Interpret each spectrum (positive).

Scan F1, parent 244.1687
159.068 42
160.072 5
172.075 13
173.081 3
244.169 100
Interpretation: HHQ, CCCCCCCc1cc(=O)c2ccccc2[nH]1; C16H21NO, [M+H]+. No standard was run. (p = 1.00). Elutes at 318 s.
Peaks:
- 172.075 = C11H10NO+ (loss of C5H12)
- 244.169 = precursor
Ranked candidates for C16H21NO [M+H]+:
- HHQ, CCCCCCCc1cc(=O)c2ccccc2[nH]1 (1.00)
- something else (0.00)

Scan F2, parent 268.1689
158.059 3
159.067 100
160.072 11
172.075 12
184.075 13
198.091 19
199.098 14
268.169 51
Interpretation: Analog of 2-(hept-2-en-1-yl)quinolin-4(1H)-one (CCCCC=CCc1cc(=O)c2ccccc2[nH]1); mass difference +26.0157, +C2H2. (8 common, 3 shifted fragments) Likely C18H21NO, observed as [M+H]+. Most simply C2H2 more (two carbons and a double bond), position undetermined. The link is tentative. Elutes at 318 s.
Peaks:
- 158.059 = C10H8NO+
- 172.075 = C11H10NO+ (loss of C7H12)
- 184.075 = C12H10NO+ (loss of C6H12)
- 198.091 = C13H12NO+ (loss of C5H10)
- 268.169 = precursor

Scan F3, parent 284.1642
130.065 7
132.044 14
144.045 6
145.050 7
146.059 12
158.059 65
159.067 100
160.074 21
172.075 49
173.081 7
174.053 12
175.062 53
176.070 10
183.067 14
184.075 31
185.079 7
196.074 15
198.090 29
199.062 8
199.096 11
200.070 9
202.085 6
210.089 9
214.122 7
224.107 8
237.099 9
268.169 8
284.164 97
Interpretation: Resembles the [M+H]+ spectrum of a known compound (CCCCCC=CCc1c(C)c(O)c2ccccc2[n+]1[O-], m/z 286.1802); the precursor differs by -H2. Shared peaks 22, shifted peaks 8. Likely C18H21NO2, observed as [M+H]+. Probably two fewer hydrogens (one more ring or double bond); the site is not known. The link is tentative. Elutes at 319 s.
Peaks:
- 130.065 = C9H8N+
- 132.044 = C8H6NO+
- 144.045 = C9H6NO+
- 146.059 = C9H8NO+
- 158.059 = C10H8NO+
- 172.075 = C11H10NO+
- 176.070 = C10H10NO2+
- 184.075 = C12H10NO+
- 196.074 = C13H10NO+ (loss of C5H12O)
- 198.090 = C13H12NO+ (loss of C5H10O)
- 200.070 = C12H10NO2+ (loss of C6H12)
- 202.085 = C12H12NO2+ (loss of C6H10)
- 224.107 = C15H14NO+ (loss of C3H8O)
- 284.164 = precursor

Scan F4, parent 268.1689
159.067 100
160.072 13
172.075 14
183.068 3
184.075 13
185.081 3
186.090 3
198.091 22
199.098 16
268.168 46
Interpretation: Ion C18H22NO+, likely [M+H]+ of C18H21NO; structure open. Likely class: Quinolines and derivatives. (p = 0.94). Elutes at 319 s.
Peaks:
- 172.075 = C11H10NO+ (loss of C7H12)
- 184.075 = C12H10NO+ (loss of C6H12)
- 198.091 = C13H12NO+ (loss of C5H10)
- 268.168 = precursor
Ranked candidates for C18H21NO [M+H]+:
- 2-nona-3,6-dienyl-1H-quinolin-4-one, CCC=CCC=CCCc1cc(=O)c2ccccc2[nH]1 (0.30)
- something else (0.70)

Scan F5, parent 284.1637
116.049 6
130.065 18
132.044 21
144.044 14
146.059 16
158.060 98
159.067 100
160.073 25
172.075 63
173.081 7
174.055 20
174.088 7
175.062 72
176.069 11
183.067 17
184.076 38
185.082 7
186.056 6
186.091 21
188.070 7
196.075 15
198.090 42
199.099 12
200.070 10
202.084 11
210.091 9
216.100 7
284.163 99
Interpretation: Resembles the [M+H]+ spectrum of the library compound (CCCCCC=CCc1c(C)c(O)c2ccccc2[n+]1[O-], m/z 286.1802); the precursor differs by -H2. 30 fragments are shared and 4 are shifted. Formula C18H21NO2, [M+H]+. Most simply two fewer hydrogens (one more ring or double bond), position undetermined. The formula is firmer than the structure. Elutes at 320 s.
Peaks:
- 116.049 = C8H6N+
- 130.065 = C9H8N+
- 132.044 = C8H6NO+
- 144.044 = C9H6NO+
- 146.059 = C9H8NO+
- 158.060 = C10H8NO+
- 172.075 = C11H10NO+
- 174.055 = C10H8NO2+
- 184.076 = C12H10NO+
- 186.056 = C11H8NO2+ (loss of C7H14)
- 186.091 = C12H12NO+ (loss of C6H10O)
- 188.070 = C11H10NO2+ (loss of C7H12)
- 196.075 = C13H10NO+ (loss of C5H12O)
- 198.090 = C13H12NO+ (loss of C5H10O)
- 200.070 = C12H10NO2+ (loss of C6H12)
- 210.091 = C14H12NO+ (loss of C4H10O)
- 216.100 = C13H14NO2+ (loss of C5H8)
- 284.163 = precursor

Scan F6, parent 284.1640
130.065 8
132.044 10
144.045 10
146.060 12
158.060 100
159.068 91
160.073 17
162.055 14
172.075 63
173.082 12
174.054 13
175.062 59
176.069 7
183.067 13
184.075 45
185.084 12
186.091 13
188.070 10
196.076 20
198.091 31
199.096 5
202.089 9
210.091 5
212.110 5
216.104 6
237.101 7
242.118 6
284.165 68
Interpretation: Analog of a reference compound (CCCCCC=CCc1c(C)c(O)c2ccccc2[n+]1[O-]); mass difference -2.0157, -H2. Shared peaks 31, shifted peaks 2. Likely C18H21NO2, observed as [M+H]+. Likely change: two fewer hydrogens (one more ring or double bond). Treat the relationship as a lead only. Elutes at 323 s.
Peaks:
- 130.065 = C9H8N+
- 132.044 = C8H6NO+
- 144.045 = C9H6NO+
- 146.060 = C9H8NO+
- 158.060 = C10H8NO+
- 162.055 = C9H8NO2+
- 172.075 = C11H10NO+
- 174.054 = C10H8NO2+
- 184.075 = C12H10NO+
- 186.091 = C12H12NO+ (loss of C6H10O)
- 188.070 = C11H10NO2+ (loss of C7H12)
- 196.076 = C13H10NO+ (loss of C5H12O)
- 198.091 = C13H12NO+ (loss of C5H10O)
- 210.091 = C14H12NO+ (loss of C4H10O)
- 284.165 = precursor

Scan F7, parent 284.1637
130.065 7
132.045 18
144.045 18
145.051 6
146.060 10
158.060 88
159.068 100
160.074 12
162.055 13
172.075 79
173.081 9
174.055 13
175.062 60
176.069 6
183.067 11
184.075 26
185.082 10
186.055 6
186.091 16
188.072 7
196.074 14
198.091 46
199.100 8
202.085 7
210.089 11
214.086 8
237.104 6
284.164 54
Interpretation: Level 3: related to the [M+H]+ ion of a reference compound, CCCCCC=CCc1c(C)c(O)c2ccccc2[n+]1[O-], with -H2 (-2.0157 Da). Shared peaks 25, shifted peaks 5. That gives C18H21NO2 ([M+H]+). Suggests two fewer hydrogens (one more ring or double bond). The scaffold is a hypothesis. Elutes at 324 s.
Peaks:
- 130.065 = C9H8N+
- 132.045 = C8H6NO+
- 144.045 = C9H6NO+
- 146.060 = C9H8NO+
- 158.060 = C10H8NO+
- 162.055 = C9H8NO2+
- 172.075 = C11H10NO+
- 174.055 = C10H8NO2+
- 184.075 = C12H10NO+
- 186.055 = C11H8NO2+ (loss of C7H14)
- 186.091 = C12H12NO+ (loss of C6H10O)
- 188.072 = C11H10NO2+ (loss of C7H12)
- 196.074 = C13H10NO+ (loss of C5H12O)
- 198.091 = C13H12NO+ (loss of C5H10O)
- 202.085 = C12H12NO2+ (loss of C6H10)
- 210.089 = C14H12NO+ (loss of C4H10O)
- 214.086 = C13H12NO2+ (loss of C5H10)
- 284.164 = precursor

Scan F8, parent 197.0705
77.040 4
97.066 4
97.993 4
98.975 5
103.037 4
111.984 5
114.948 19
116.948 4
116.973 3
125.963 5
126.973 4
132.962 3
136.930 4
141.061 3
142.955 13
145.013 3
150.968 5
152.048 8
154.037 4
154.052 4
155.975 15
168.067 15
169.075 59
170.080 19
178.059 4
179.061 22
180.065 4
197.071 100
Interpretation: Ion C12H9N2O+, likely [M+H]+ of C12H8N2O; structure open. (p = 0.98). Elutes at 328 s.
Peaks:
- 169.075 = C11H9N2+ (loss of CO)
- 179.061 = C12H7N2+ (loss of H2O)
- 197.071 = precursor
Ranked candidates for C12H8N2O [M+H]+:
- 2-Phenazinol, O=c1ccc2nc3ccccc3[nH]c-2c1 (0.23)
- something else (0.77)

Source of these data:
Species: Pseudomonas aeruginosa
Mass spectrometer: impact
Preparation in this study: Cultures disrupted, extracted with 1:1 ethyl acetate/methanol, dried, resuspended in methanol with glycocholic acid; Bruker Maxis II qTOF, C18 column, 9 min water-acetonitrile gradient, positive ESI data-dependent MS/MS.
Porcine gastric mucin % w/v: 0.5
Setting: static 24-well plate, 37 C
Medium: Romling artificial sputum medium
Strain: PAO1
Time: 72 h
Data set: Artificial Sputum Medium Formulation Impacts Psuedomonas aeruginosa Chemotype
Keywords: artificial sputum medium, ASM, Biofilm
